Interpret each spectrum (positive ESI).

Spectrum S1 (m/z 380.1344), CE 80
(204.1022, 16%) [C12H14NO2+] (162.0915, 17%) [C10H12NO+] (161.0837, 48%) [C10H11NO+•] (160.0759, 29%) [C10H10NO+] (147.0680, 45%) [C9H9NO+•] (140.0708, 45%) [C7H10NO2+] (122.0602, 81%) [C7H8NO+] (95.0494, 30%) [C6H7O+] (94.0653, 100%) [C6H8N+] (53.0387, 25%) [C4H5+]
Result: Tentative composition C18H22NO8+.

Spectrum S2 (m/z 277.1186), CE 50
(231.1129, 23%) [C13H15N2O2+] (185.1075, 100%) [C12H13N2+] (168.0809, 88%) [C12H10N+] (120.0808, 8%) [C8H10N+] (118.0653, 20%) [C8H8N+] (107.0494, 12%) [C7H7O+] (103.0544, 32%) [C8H7+] (91.0545, 9%) [C7H7+] (81.0450, 8%) [C4H5N2+] (79.0544, 9%) [C6H7+]
Result: Likely formula C14H16N2O4 ([M+H]+, ion C14H17N2O4+). Class: Carboxylic acids and derivatives.
Candidates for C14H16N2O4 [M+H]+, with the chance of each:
- N#CCCC(NC(Cc1ccccc1)C(=O)O)C(=O)O (in silico) 16%
- not listed 84%

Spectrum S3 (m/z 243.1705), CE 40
(197.1649, 10%) [C11H21N2O+] (156.9948, 10%) (84.0809, 100%) [C5H10N+]
Result: Likely formula C12H22N2O3 ([M+H]+, ion C12H23N2O3+). Class: Carboxylic acids and derivatives.

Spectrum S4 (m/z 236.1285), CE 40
(236.1285, 11%) [precursor] (194.9742, 9%) (190.1231, 33%) [C12H16NO+] (172.1124, 21%) [C12H14N+] (166.9793, 10%) (120.0811, 16%) [C8H10N+] (119.0733, 100%) [C8H9N+•] (103.0544, 10%) [C8H7+] (91.0545, 21%) [C7H7+] (70.0654, 10%) [C4H8N+]
Result: Likely formula C13H17NO3 ([M+H]+, ion C13H18NO3+).
Candidates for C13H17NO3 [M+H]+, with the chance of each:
- CC(=O)C(C)NC(Cc1ccccc1)C(=O)O (in silico) 18%
- not listed 82%

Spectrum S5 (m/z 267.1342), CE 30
(267.1333, 20%) [precursor] (187.0865, 17%) [C11H11N2O+] (179.1180, 16%) [C10H15N2O+] (164.1071, 100%) [C10H14NO+] (162.0914, 38%) [C10H12NO+] (136.1122, 22%) [C9H14N+] (120.0809, 19%) [C8H10N+] (110.0603, 19%) [C6H8NO+] (84.0810, 52%) [C5H10N+] (74.0602, 29%) [C3H8NO+]
Result: Likely formula C13H18N2O4 ([M+H]+, ion C13H19N2O4+). Class: Carboxylic acids and derivatives.

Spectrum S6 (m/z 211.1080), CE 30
(211.1080, 100%) [precursor] (141.1025, 85%) [C7H13N2O+] (114.0552, 27%) [C5H8NO2+] (113.1076, 70%) [C6H13N2+] (98.0603, 15%) [C5H8NO+] (96.0810, 25%) [C6H10N+] (86.0603, 27%) [C4H8NO+] (85.0399, 58%) [C3H5N2O+] (70.0653, 60%) [C4H8N+] (69.0701, 12%) [C5H9+]
Result: Ion formula C10H15N2O3+; adduct and structure open. Class: Carboxylic acids and derivatives.

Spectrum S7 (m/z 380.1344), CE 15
(380.1347, 60%) [precursor] (204.1021, 100%) [C12H14NO2+] (204.0645, 5%) (181.0721, 6%)
Result: Ion formula C18H22NO8+; adduct and structure open.

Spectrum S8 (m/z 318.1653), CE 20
(295.0900, 8%) (277.9957, 9%) (254.1506, 11%) [C12H20N3O3+] (232.9932, 10%) (188.9657, 7%) (187.0719, 61%) [C7H11N2O4+] (159.0768, 100%) [C6H11N2O3+] (142.0324, 29%) (132.1023, 43%) [C6H14NO2+] (86.0967, 22%) [C5H12N+]
Result: Likely formula C13H23N3O6 ([M+H]+, ion C13H24N3O6+). Class: Polypeptides.
Candidates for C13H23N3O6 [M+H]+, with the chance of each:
- Asp-Ala-Leu, CC(C)CC(NC(=O)C(C)NC(=O)C(N)CC(=O)O)C(=O)O 17%
- Asp-Ala-Ile, CCC(C)C(NC(=O)C(C)NC(=O)C(N)CC(=O)O)C(=O)O 11%
- not listed 72%

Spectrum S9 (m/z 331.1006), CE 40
(215.0771, 10%) [C6H15O8+] (210.0766, 22%) (199.0217, 11%) [C6H8NaO6+] (196.9889, 6%) (191.0768, 16%) (182.0820, 13%) (180.9937, 7%) (173.0661, 24%) (155.0682, 100%) [C6H12NaO3+] (98.9842, 6%)
Result: Likely formula C12H20O9 ([M+Na]+, ion C12H20NaO9+).

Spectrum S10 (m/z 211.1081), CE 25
(211.1081, 100%) [precursor] (141.1026, 60%) [C7H13N2O+] (134.0968, 4%) [C9H12N+] (114.0553, 8%) [C5H8NO2+] (113.1077, 22%) [C6H13N2+] (98.0604, 5%) [C5H8NO+] (96.0811, 8%) [C6H10N+] (86.0604, 10%) [C4H8NO+] (85.0400, 19%) [C3H5N2O+] (70.0654, 23%) [C4H8N+]
Result: Ion formula C10H15N2O3+; adduct and structure open. Class: Carboxylic acids and derivatives.

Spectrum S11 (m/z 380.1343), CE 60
(204.1021, 90%) [C12H14NO2+] (204.0657, 30%) [C11H10NO3+] (189.0784, 8%) (176.1072, 16%) [C11H14NO+] (162.0915, 27%) [C10H12NO+] (161.0837, 31%) [C10H11NO+•] (147.0680, 16%) (140.0708, 65%) (122.0602, 100%) (94.0653, 33%)
Result: The ion is best explained as C18H22NO8+.

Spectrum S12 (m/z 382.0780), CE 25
(206.0815, 8%) [C11H12NO3+] (206.0453, 100%) [C10H8NO4+] (188.0711, 6%) [C11H10NO2+]
Result: Likely formula C16H15NO10 ([M+H]+, ion C16H16NO10+). Class: Organooxygen compounds.

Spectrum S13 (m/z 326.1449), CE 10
(326.1430, 4%) [precursor] (291.1078, 9%) [C12H19O8+] (284.9903, 6%) (281.0447, 6%) (222.9901, 6%) (133.0861, 53%) [C6H13O3+] (115.0756, 100%) [C6H11O2+]
Result: Likely formula C12H20O9 ([M+NH4]+, ion C12H24NO9+).

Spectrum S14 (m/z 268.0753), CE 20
(268.0754, 21%) [precursor] (245.0109, 4%) (181.0432, 100%) [C8H9N2OS+]
Result: Likely formula C11H13N3O3S ([M+H]+, ion C11H14N3O3S+). Class: Carboxylic acids and derivatives.
Candidates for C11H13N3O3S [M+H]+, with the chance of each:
- COc1ccc2nc(SCC(N)C(=O)O)[nH]c2c1 22%
- Cc1sc2ncn(CC(N)C(=O)O)c(=O)c2c1C 17%
- not listed 61%

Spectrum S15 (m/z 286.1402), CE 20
(211.1082, 100%) [C10H15N2O3+] (169.0976, 7%) [C8H13N2O2+] (141.1026, 10%) [C7H13N2O+]
Result: Likely formula C12H19N3O5 ([M+H]+, ion C12H20N3O5+). Class: Carboxylic acids and derivatives.
Candidates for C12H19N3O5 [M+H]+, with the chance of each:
- CC(C)CC1NC(=O)C(CC(=O)NCC(=O)O)NC1=O (in silico) 20%
- not listed 80%

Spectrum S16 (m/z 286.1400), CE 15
(286.1403, 16%) [precursor] (211.1080, 100%) [C10H15N2O3+]
Result: Likely formula C12H19N3O5 ([M+H]+, ion C12H20N3O5+). Class: Carboxylic acids and derivatives.

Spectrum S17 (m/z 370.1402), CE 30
(225.0872, 100%) [C10H13N2O4+] (221.0923, 20%) [C11H13N2O3+] (207.0767, 41%) [C10H11N2O3+] (194.0814, 19%) [C10H12NO3+] (181.0974, 29%) [C9H13N2O2+] (177.1025, 20%) [C10H13N2O+] (175.0868, 44%) [C10H11N2O+] (163.0868, 32%) [C9H11N2O+] (152.0708, 51%) [C8H10NO2+] (150.0552, 79%) [C8H8NO2+]
Result: Ion formula C19H20N3O5+; adduct and structure open.

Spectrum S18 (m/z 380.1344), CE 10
(380.1344, 100%) [precursor] (204.1021, 32%) [C12H14NO2+] (204.0644, 2%) (181.0720, 4%)
Result: Ion formula C18H22NO8+; adduct and structure open.

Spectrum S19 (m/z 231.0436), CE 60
(178.9874, 12%) (174.0221, 25%) [C6H8NO3S+] (156.0115, 43%) [C6H6NO2S+] (129.9959, 100%) [C4H4NO2S+] (118.9633, 12%) (111.9966, 30%) (111.9854, 14%) [C4H2NOS+] (91.0544, 12%) [C7H7+] (56.9795, 15%) [C2HS+] (56.9650, 24%)
Result: Likely formula C8H10N2O4S ([M+H]+, ion C8H11N2O4S+).

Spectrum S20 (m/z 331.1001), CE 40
(308.9001, 9%) (226.9988, 9%) (218.9045, 17%) (203.1070, 8%) (199.0212, 12%) [C6H8NaO6+] (197.0706, 8%) (191.0764, 16%) (180.9930, 10%) (178.2263, 16%) (155.0679, 100%) [C6H12NaO3+]
Result: Likely formula C12H20O9 ([M+Na]+, ion C12H20NaO9+).

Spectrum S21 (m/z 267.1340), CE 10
(267.1339, 100%) [precursor] (250.1076, 2%) [C13H16NO4+] (249.1234, 2%) [C13H17N2O3+] (249.1103, 1%) (249.0867, 1%) (244.8854, 2%) (225.1233, 2%) [C11H17N2O3+] (166.0863, 3%) [C9H12NO2+] (164.1069, 2%) [C10H14NO+] (156.1017, 2%) [C8H14NO2+]
Result: Likely formula C13H18N2O4 ([M+H]+, ion C13H19N2O4+).
Candidates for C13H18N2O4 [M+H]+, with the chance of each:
- H-Thr-Phe-OH, CC(O)C(N)C(=O)NC(Cc1ccccc1)C(=O)O 31%
- not listed 69%

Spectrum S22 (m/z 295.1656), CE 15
(295.1656, 100%) [precursor] (169.1338, 67%) [C9H17N2O+] (100.0760, 12%) [C5H10NO+]
Result: Likely formula C15H22N2O4 ([M+H]+, ion C15H23N2O4+).

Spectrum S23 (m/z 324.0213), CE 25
(306.9945, 35%) [C10H11O7S2+] (278.0156, 9%) [C9H12NO5S2+] (234.9733, 33%) [C7H7O5S2+] (227.0377, 10%) [C10H11O4S+] (155.0164, 100%) [C7H7O2S+] (141.0008, 10%) [C6H5O2S+] (137.0059, 33%) [C7H5OS+] (114.0665, 12%) (109.0287, 11%) [C6H5O2+] (109.0110, 9%) [C6H5S+]
Result: Ion formula C10H14NO7S2+; adduct and structure open.

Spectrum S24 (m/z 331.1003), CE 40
(242.9630, 6%) (218.9052, 8%) (210.0762, 7%) (199.0213, 12%) [C6H8NaO6+] (191.0766, 20%) (182.0816, 6%) (181.0107, 5%) [C6H6NaO5+] (178.2251, 6%) (163.0005, 5%) (155.0680, 100%) [C6H12NaO3+]
Result: Likely formula C12H20O9 ([M+Na]+, ion C12H20NaO9+).

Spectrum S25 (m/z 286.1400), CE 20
(211.1080, 100%) [C10H15N2O3+] (169.0974, 6%) [C8H13N2O2+] (141.1025, 10%) [C7H13N2O+]
Result: Likely formula C12H19N3O5 ([M+H]+, ion C12H20N3O5+). Class: Carboxylic acids and derivatives.
Candidates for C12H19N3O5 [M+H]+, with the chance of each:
- CC(C)CC1NC(=O)C(CC(=O)NCC(=O)O)NC1=O (in silico) 20%
- not listed 80%

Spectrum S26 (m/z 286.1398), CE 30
(211.1078, 92%) [C10H15N2O3+] (169.0972, 29%) [C8H13N2O2+] (141.1023, 100%) [C7H13N2O+] (113.1075, 7%) [C6H13N2+] (113.0347, 5%) [C4H5N2O2+] (85.0398, 9%) [C3H5N2O+]
Result: Ion formula C12H20N3O5+; adduct and structure open. Class: Carboxylic acids and derivatives.

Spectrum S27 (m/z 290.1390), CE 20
(290.1391, 100%) [precursor] (272.1281, 3%) [C16H18NO3+] (267.0582, 3%) (267.0170, 6%) (266.9804, 3%) (263.0064, 4%) (262.0092, 3%) (249.0063, 2%) (248.9010, 5%) (168.1022, 53%) [C9H14NO2+]
Result: Likely formula C16H19NO4 ([M+H]+, ion C16H20NO4+). Class: Benzene and substituted derivatives.
Candidates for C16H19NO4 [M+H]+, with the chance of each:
- Benzoylecgonine, CN1C2CCC1C(C(=O)O)C(OC(=O)c1ccccc1)C2 41%
- Norcocaine, COC(=O)C1C2CCC(CC1OC(=O)c1ccccc1)N2 5%
- not listed 54%

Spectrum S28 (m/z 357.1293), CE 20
(273.0870, 13%) [C14H13N2O4+] (237.0869, 10%) [C11H13N2O4+] (196.0799, 7%) (195.0763, 100%) [C9H11N2O3+] (182.0810, 18%) [C9H12NO3+] (162.0548, 9%) [C9H8NO2+] (121.0475, 5%) (120.0442, 98%) [C7H6NO+] (114.0659, 12%) (85.0281, 8%) [C4H5O2+]
Result: Likely formula C15H20N2O8 ([M+H]+, ion C15H21N2O8+). Class: Carboxylic acids and derivatives.
Candidates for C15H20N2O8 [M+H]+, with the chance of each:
- O=C(O)CNC(=O)c1ccccc1NC1OC(CO)C(O)C(O)C1O (in silico) 13%
- O=C(O)CNC(=O)c1ccc(NC2OC(CO)C(O)C(O)C2O)cc1 (in silico) 3%
- not listed 84%

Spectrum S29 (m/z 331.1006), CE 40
(226.9991, 15%) (218.9050, 15%) (215.0767, 9%) [C6H15O8+] (214.9989, 11%) (210.0763, 8%) (199.0218, 13%) [C6H8NaO6+] (191.0770, 35%) (180.9932, 10%) (180.0096, 8%) (155.0682, 100%) [C6H12NaO3+]
Result: Likely formula C12H20O9 ([M+Na]+, ion C12H20NaO9+).

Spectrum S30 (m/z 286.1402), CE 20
(211.1081, 100%) [C10H15N2O3+] (169.0976, 5%) [C8H13N2O2+] (141.1025, 12%) [C7H13N2O+]
Result: Likely formula C12H19N3O5 ([M+H]+, ion C12H20N3O5+). Class: Carboxylic acids and derivatives.
Candidates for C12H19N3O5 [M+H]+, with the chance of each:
- CC(C)CC1NC(=O)C(CC(=O)NCC(=O)O)NC1=O (in silico) 20%
- not listed 80%

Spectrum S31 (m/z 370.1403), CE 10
(370.1397, 100%) [precursor] (352.1299, 1%) [C19H18N3O4+] (342.0971, 1%) (326.1500, 1%) [C18H20N3O3+] (225.0872, 4%) [C10H13N2O4+] (221.0923, 4%) [C11H13N2O3+] (194.0812, 1%) [C10H12NO3+] (177.1021, 1%) [C10H13N2O+] (150.0550, 1%) [C8H8NO2+]
Result: Ion formula C19H20N3O5+; adduct and structure open.

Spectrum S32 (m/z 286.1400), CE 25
(211.1079, 100%) [C10H15N2O3+] (169.0973, 14%) [C8H13N2O2+] (141.1024, 40%) [C7H13N2O+]
Result: Ion formula C12H20N3O5+; adduct and structure open. Class: Carboxylic acids and derivatives.

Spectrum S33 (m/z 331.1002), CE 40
(308.8994, 6%) (242.9616, 7%) (226.9986, 8%) (224.9511, 8%) (218.9048, 9%) (199.0214, 15%) [C6H8NaO6+] (191.0764, 12%) (180.9935, 6%) (162.9999, 8%) (155.0680, 100%) [C6H12NaO3+]
Result: Likely formula C12H20O9 ([M+Na]+, ion C12H20NaO9+).

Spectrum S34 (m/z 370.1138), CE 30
(194.0814, 100%) [C10H12NO3+] (162.0552, 16%) [C9H8NO2+]
Result: Ion formula C16H20NO9+; adduct and structure open. Class: Organooxygen compounds.

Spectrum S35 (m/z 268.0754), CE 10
(268.0754, 100%) [precursor] (245.0111, 2%) (240.1234, 1%) (211.1079, 2%) (181.0433, 34%) [C8H9N2OS+]
Result: Likely formula C11H13N3O3S ([M+H]+, ion C11H14N3O3S+). Class: Carboxylic acids and derivatives.
Candidates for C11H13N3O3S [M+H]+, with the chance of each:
- COc1ccc2nc(SCC(N)C(=O)O)[nH]c2c1 22%
- Cc1sc2ncn(CC(N)C(=O)O)c(=O)c2c1C 17%
- not listed 61%

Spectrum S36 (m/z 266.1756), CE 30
(266.1750, 11%) [precursor] (120.9811, 4%) (102.9707, 9%) (84.9600, 24%) (58.0654, 100%) [C3H8N+]
Result: Ion formula C15H24NO3+; adduct and structure open.

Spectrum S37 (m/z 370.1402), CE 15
(370.1398, 100%) [precursor] (342.0977, 2%) (326.1503, 4%) [C18H20N3O3+] (225.0872, 20%) [C10H13N2O4+] (221.0922, 13%) [C11H13N2O3+] (207.0766, 2%) [C10H11N2O3+] (194.0812, 2%) [C10H12NO3+] (177.1024, 5%) [C10H13N2O+] (175.0869, 2%) [C10H11N2O+] (150.0551, 7%) [C8H8NO2+]
Result: Ion formula C19H20N3O5+; adduct and structure open.

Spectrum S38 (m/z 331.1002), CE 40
(224.9516, 6%) (218.9042, 5%) (210.0768, 6%) (200.8944, 5%) (199.0213, 14%) [C6H8NaO6+] (196.9887, 7%) (180.9929, 5%) (178.2265, 8%) (173.0661, 12%) (155.0680, 100%) [C6H12NaO3+]
Result: Likely formula C12H20O9 ([M+Na]+, ion C12H20NaO9+).

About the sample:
Organism listed for the study: Homo sapiens
Dataset: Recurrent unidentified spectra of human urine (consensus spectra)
